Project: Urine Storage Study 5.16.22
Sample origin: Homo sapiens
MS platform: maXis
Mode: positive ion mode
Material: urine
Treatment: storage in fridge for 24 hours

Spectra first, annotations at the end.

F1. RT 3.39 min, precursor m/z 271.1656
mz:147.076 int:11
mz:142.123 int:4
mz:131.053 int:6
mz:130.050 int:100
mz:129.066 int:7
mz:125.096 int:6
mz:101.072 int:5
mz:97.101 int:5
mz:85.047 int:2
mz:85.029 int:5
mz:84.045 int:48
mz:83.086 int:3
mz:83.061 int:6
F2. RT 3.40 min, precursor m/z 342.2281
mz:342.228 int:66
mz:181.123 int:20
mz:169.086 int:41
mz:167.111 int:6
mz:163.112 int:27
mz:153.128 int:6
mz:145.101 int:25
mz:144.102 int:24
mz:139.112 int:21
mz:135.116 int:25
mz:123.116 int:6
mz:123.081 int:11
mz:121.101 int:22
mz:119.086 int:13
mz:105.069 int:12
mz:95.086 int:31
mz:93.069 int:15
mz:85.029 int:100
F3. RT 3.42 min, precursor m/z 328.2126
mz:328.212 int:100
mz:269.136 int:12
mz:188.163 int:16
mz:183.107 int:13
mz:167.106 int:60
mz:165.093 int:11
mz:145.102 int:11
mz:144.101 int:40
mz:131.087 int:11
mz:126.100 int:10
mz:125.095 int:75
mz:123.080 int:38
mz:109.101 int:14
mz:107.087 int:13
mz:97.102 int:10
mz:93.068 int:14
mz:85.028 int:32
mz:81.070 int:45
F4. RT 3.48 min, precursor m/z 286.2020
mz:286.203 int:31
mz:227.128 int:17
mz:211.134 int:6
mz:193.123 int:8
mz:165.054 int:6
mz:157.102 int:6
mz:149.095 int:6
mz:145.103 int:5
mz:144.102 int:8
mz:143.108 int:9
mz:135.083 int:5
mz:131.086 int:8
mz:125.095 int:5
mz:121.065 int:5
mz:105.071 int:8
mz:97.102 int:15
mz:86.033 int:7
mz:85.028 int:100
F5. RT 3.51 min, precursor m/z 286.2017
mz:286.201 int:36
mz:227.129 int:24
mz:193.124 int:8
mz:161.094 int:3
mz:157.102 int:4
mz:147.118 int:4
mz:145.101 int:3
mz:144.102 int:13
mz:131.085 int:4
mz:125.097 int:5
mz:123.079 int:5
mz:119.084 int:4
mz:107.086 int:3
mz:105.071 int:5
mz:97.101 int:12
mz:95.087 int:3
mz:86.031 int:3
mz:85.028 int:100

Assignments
F1 (271.1656): Peaks explained: 147.076 C5H11N2O3+, 130.050 C5H8NO3+, 129.066 C5H9N2O2+, 84.045 C4H6NO+. C13H23N2O4+; most likely C13H22N2O4 as [M+H]+. No structure assigned. Likely class: Carboxylic acids and derivatives. Estimated probability 0.94.
F2 (342.2281): Fragment formulas: 169.086 C9H13O3+, 85.029 C4H5O2+. acylcarnitine; CAR 11:2;O; C18H31NO5; [M+H]+.
F3 (328.2126): Peaks explained: 167.106 C10H15O2+, 125.095 C8H13O+, 81.070 C6H9+. CAR 10:2;O, C17H29NO5, [M+H]+; acylcarnitine by its class-specific fragments.
F4 (286.2020): Assigned ions: 227.128 C12H19O4+, 144.102 C7H14NO2+, 143.108 C8H15O2+, 131.086 C10H11+, 97.102 C7H13+, 85.028 C4H5O2+. Lipid: CAR 8:1 (C15H27NO4, [M+H]+).
F5 (286.2017): Fragment formulas: 227.129 C12H19O4+, 144.102 C7H14NO2+, 85.028 C4H5O2+. Lipid: CAR 8:1 (C15H27NO4, [M+H]+).
